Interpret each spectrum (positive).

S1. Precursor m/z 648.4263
strong (>30%): 74.0970
medium (5-30%): 57.0706 [C4H9+] 95.0859 [C7H11+] 109.1014 [C8H13+] 133.1012 149.0961 211.1479 [C16H19+] 253.1949 [C19H25+] 269.1896 [C19H25O+] 271.2053 [C19H27O+] 299.2003 [C20H27O2+] 315.1951 [C20H27O3+] 358.1194 373.1438
Best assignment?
The ion is C40H58NO6+. Likely class: Prenol lipids. Estimated probability 0.97. It comes off at 624 s.

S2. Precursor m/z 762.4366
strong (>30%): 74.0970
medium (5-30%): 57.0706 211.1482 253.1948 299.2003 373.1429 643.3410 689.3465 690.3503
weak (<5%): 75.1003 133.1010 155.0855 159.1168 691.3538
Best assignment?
Unassigned. It comes off at 625 s.

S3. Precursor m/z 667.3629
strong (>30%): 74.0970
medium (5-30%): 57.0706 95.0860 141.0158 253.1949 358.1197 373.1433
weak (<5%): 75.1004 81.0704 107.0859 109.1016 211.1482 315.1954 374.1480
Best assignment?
No annotation. It comes off at 626 s.

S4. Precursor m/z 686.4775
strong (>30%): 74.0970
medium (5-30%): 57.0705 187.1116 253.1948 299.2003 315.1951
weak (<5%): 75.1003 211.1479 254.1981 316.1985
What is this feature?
No confident match or formula. It comes off at 633 s.

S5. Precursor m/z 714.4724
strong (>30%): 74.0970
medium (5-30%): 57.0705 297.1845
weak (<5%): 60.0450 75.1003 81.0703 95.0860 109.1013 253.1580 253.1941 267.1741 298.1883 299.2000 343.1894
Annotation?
Unassigned. It comes off at 634 s.

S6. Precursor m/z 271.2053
strong (>30%): 95.0858 [C7H11+] 109.1014 [C8H13+] 147.0806 [C10H11O+] 147.1169 159.1166 271.2049 [C19H27O+ (precursor)]
medium (5-30%): 81.0704 [C6H9+] 105.0702 [C8H9+] 107.0860 [C8H11+] 121.1015 149.0959 173.1329 189.1277 [C13H17O+] 197.1328 [C15H17+]
What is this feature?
The ion is C19H27O+. Estimated probability 1.00. It comes off at 635 s.

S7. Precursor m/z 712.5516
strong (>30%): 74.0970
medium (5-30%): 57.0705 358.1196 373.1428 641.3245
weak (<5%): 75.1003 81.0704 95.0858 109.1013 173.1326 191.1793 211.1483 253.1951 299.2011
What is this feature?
Unassigned. It comes off at 639 s.

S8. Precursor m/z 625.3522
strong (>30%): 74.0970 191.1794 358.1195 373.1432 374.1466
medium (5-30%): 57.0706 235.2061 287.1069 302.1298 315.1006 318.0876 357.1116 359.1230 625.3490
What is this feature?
No annotation. It comes off at 641 s.

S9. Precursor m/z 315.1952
strong (>30%): 187.1117 [C13H15O+]
medium (5-30%): 147.0804 [C10H11O+] 149.0961 171.0805 [C12H11O+] 188.1151 199.1117 [C14H15O+] 213.1274 [C15H17O+] 227.1428 [C16H19O+] 253.1945 269.1897 [C19H25O+] 271.2053 [C19H27O+] 315.1951 [C20H27O3+ (precursor)]
weak (<5%): 131.0856 145.0647 [C10H9O+]
Identity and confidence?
C20H26O3, seen as [M+H]+. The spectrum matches 1,4a-dimethyl-9-oxo-7-propan-2-yl-3,4,10,10a-tetrahydro-2H-phenanthrene-1-carboxylic acid, CC(C)c1ccc2c(c1)C(=O)CC1C(C)(C(=O)O)CCCC21C (MSI level 2). It comes off at 642 s.

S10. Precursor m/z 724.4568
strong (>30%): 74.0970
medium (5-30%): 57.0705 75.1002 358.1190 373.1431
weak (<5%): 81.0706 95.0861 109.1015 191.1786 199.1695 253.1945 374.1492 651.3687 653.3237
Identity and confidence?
Not annotated. It comes off at 643 s.

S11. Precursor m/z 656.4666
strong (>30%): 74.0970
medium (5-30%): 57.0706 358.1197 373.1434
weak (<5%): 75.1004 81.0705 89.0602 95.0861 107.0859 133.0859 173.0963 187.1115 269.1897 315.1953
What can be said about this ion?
Unknown. It comes off at 645 s.

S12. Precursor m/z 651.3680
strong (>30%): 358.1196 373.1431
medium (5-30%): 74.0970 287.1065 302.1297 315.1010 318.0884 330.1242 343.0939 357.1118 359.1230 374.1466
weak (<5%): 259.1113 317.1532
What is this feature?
Unknown. It comes off at 647 s.

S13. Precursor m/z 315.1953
strong (>30%): 187.1116 [C13H15O+] 315.1949 [C20H27O3+ (precursor)]
medium (5-30%): 109.1014 [C8H13+] 147.0804 [C10H11O+] 149.0961 163.1118 [C11H15O+] 171.0805 [C12H11O+] 188.1150 199.1119 [C14H15O+] 213.1272 [C15H17O+] 227.1424 269.1896 [C19H25O+] 271.2054 [C19H27O+]
weak (<5%): 253.1952
Which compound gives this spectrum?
Formula C20H26O3, ion [M+H]+. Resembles 1,4a-dimethyl-9-oxo-7-propan-2-yl-3,4,10,10a-tetrahydro-2H-phenanthrene-1-carboxylic acid (C1(C)(C(=O)O)CCCC2(C)c3ccc(C(C)C)cc3C(=O)CC12) but not peak for peak; possibly an isomer. (Prenol lipids). It comes off at 648 s.

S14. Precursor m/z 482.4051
strong (>30%): 89.0602 133.0861
medium (5-30%): 57.0706 [C4H9+] 74.0970 81.0704 [C6H9+] 109.1017 [C8H13+] 177.1117 283.1744
weak (<5%): 90.0635 95.0859 [C7H11+] 134.0898 195.1215 220.2659 239.1483
Identity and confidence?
The ion is C25H56NO7+. Likely class: Organooxygen compounds. Estimated probability 0.95. It comes off at 649 s.

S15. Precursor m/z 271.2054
strong (>30%): 109.1014 [C8H13+] 271.2057 [C19H27O+ (precursor)]
medium (5-30%): 81.0703 [C6H9+] 95.0858 [C7H11+] 107.0855 [C8H11+] 121.1012 147.0797 [C10H11O+] 147.1168 149.0957 161.0955 [C11H13O+] 185.1323 [C14H17+] 189.1270 [C13H17O+] 216.7620 216.7889
Identity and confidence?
The ion is C19H27O+. Estimated probability 1.00. It comes off at 649 s.

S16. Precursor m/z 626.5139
strong (>30%): 74.0970 253.1947 [C19H25+]
medium (5-30%): 57.0705 [C4H9+] 89.0602 187.1116 [C13H15O+] 211.1481 [C16H19+] 315.1955 [C20H27O3+]
weak (<5%): 75.1004 95.0859 159.1171 191.1793 [C14H23+] 254.1982 299.2001 313.2151
Identity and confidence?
The ion is C40H68NO4+. Estimated probability 0.96. It comes off at 654 s.

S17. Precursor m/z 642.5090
strong (>30%): 74.0970
medium (5-30%): 57.0706 [C4H9+] 317.2110 [C20H29O3+]
weak (<5%): 75.1004 89.0601 95.0858 149.0961 191.1795 211.1484 253.1948 271.2047 318.2139 373.1436 599.4436
What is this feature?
The ion is C40H68NO5+. Estimated probability 0.97. It comes off at 655 s.

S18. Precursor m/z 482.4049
strong (>30%): 89.0602 133.0860
medium (5-30%): 57.0704 [C4H9+] 74.0971 109.1013 [C8H13+] 177.1124 180.1023 [C10H14NO2+] 192.1017 217.2158 [C13H29O2+] 217.2428 220.1331 283.1742 332.2584 346.2722
What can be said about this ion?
The ion is C25H56NO7+. Likely class: Organooxygen compounds. Estimated probability 0.95. It comes off at 658 s.

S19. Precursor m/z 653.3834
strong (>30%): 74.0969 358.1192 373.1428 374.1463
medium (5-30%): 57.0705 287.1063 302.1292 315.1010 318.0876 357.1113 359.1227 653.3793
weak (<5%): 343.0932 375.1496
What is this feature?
No annotation. It comes off at 661 s.

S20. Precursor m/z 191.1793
strong (>30%): 95.0859 [C7H11+] 107.0859 [C8H11+] 109.1014 [C8H13+] 121.1013 135.1168 149.1325 [C11H17+] 191.1794 [C14H23+ (precursor)]
medium (5-30%): 57.0704 [C4H9+] 69.0705 [C5H9+] 81.0704 [C6H9+] 83.0860 [C6H11+] 93.0702 [C7H9+] 136.1198 147.1170
Identity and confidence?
The ion is C14H23+. Estimated probability 1.00. It comes off at 664 s.

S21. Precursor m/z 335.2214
strong (>30%): 55.0549 [C4H7+] 57.0706 [C4H9+] 69.0705 [C5H9+] 71.0862 [C5H11+] 81.0704 [C6H9+] 83.0861 [C6H11+] 95.0860 [C7H11+] 97.1016 [C7H13+] 109.1015 [C8H13+] 111.1171 [C8H15+] 121.1014 135.1169
medium (5-30%): 100.0761 149.1326 [C11H17+]
What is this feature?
The ion is C20H31O4+. Estimated probability 1.00. It comes off at 664 s.

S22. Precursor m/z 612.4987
strong (>30%): 74.0970
medium (5-30%): 57.0705 [C4H9+] 89.0601 133.0859 453.3153
weak (<5%): 75.1002 81.0704 95.0858 109.1015 173.1326 191.1795 [C14H23+] 211.1480 283.2056 454.3175
Best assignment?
The ion is C39H66NO4+. Estimated probability 0.98. It comes off at 669 s.

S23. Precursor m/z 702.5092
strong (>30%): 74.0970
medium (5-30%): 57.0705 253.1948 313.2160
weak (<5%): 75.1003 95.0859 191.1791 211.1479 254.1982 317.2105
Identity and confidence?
No annotation. It comes off at 670 s.

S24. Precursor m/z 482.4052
strong (>30%): 89.0602 133.0860
medium (5-30%): 57.0705 [C4H9+] 74.0970 177.1124 283.1738 303.3344
weak (<5%): 71.0859 81.0704 90.0635 95.0860 123.1171 134.0885 231.1040
Best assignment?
The ion is C25H56NO7+. Likely class: Organooxygen compounds. Estimated probability 0.95. It comes off at 672 s.

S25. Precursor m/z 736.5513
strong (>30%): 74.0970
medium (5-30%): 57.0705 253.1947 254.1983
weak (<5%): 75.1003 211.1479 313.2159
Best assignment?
Unknown. It comes off at 672 s.

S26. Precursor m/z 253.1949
strong (>30%): 155.0854 [C12H11+] 211.1479 [C16H19+] 253.1947 [C19H25+ (precursor)]
medium (5-30%): 69.0704 [C5H9+] 95.0860 [C7H11+] 117.0700 [C9H9+] 141.0695 [C11H9+] 159.1167 169.1010 [C13H13+] 171.1170 [C13H15+] 173.1323 183.1169 [C14H15+] 197.1324 [C15H17+] 210.1397 [C16H18+•]
Which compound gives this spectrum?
The ion is C19H25+. Estimated probability 1.00. It comes off at 673 s.

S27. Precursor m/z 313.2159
strong (>30%): 253.1948 [C19H25+]
medium (5-30%): 95.0859 [C7H11+] 145.1011 155.0855 [C12H11+] 159.1167 169.1006 [C13H13+] 173.1323 183.1167 [C14H15+] 187.1115 [C13H15O+] 197.1323 [C15H17+] 211.1481 [C16H19+] 254.1981 269.1893 313.2156 [C21H29O2+ (precursor)]
What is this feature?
The ion is C21H29O2+. Estimated probability 1.00. It comes off at 673 s.
Chance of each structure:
  COC(=O)C1(C)CCCC2(C)c3ccc(C(C)C)cc3C(O)CC12 as [M+H-H2O]+ 0.15
  COC1CC2C(C)(C(=O)O)CCCC2(C)c2ccc(C(C)C)cc21 as [M+H-H2O]+ 0.04
  COC(=O)C12CCCC(C)(C)C1C=Cc1cc(C(C)C)ccc12 as [M+H]+ 0.04
  something else 0.77

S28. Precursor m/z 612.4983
strong (>30%): 74.0970
medium (5-30%): 57.0705 [C4H9+] 89.0602 133.0858 191.1793 [C14H23+] 429.2557
weak (<5%): 75.1002 81.0704 95.0861 [C7H11+] 109.1015 [C8H13+] 173.1324 239.2009 253.1951 [C19H25+] 499.2823
Which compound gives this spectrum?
The ion is C39H66NO4+. Estimated probability 0.98. It comes off at 676 s.

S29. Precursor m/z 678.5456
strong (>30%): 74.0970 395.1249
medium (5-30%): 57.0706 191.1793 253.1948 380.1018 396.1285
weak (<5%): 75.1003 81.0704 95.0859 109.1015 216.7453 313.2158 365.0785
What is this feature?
Not annotated. It comes off at 676 s.

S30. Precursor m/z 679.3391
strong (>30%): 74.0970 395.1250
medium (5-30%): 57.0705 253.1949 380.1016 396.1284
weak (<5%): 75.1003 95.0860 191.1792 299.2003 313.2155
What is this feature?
No confident match or formula. It comes off at 677 s.

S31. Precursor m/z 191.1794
strong (>30%): 95.0859 [C7H11+] 107.0859 [C8H11+] 109.1014 [C8H13+] 121.1014 135.1168 149.1327 [C11H17+] 191.1794 [C14H23+ (precursor)]
medium (5-30%): 69.0706 [C5H9+] 73.0290 81.0702 [C6H9+] 83.0858 [C6H11+] 93.0703 [C7H9+] 122.0963 136.1206
What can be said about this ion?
The ion is C14H23+. Estimated probability 1.00. It comes off at 682 s.

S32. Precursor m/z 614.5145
strong (>30%): 74.0970 89.0602
medium (5-30%): 57.0706 [C4H9+] 81.0704 [C6H9+] 95.0860 [C7H11+] 107.0861 [C8H11+] 109.1013 [C8H13+] 121.1014 133.0859 135.1168 159.1172 191.1793 [C14H23+] 253.1950 [C19H25+] 313.2155
What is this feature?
The ion is C39H68NO4+. Estimated probability 0.99. It comes off at 683 s.

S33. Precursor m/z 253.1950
strong (>30%): 155.0855 [C12H11+] 211.1478 [C16H19+] 253.1948 [C19H25+ (precursor)]
medium (5-30%): 95.0859 [C7H11+] 117.0701 [C9H9+] 131.0852 141.0700 [C11H9+] 159.1167 169.1012 [C13H13+] 171.1166 [C13H15+] 173.1323 183.1167 [C14H15+] 197.1322 [C15H17+] 210.1402 [C16H18+•]
Identity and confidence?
The ion is C19H25+. Estimated probability 1.00. It comes off at 683 s.

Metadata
Source given for the study: environmental samples
Acquired on: Q Exactive HF
Study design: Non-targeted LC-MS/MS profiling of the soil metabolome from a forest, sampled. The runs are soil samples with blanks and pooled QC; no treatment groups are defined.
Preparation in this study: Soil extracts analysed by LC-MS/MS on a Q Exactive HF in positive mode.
Sample: setting: forest; material: forest soil; method: positive mode LC-MS/MS, Q Exactive HF
Title: Tuebingen Forest Soil Meta-Metabolome
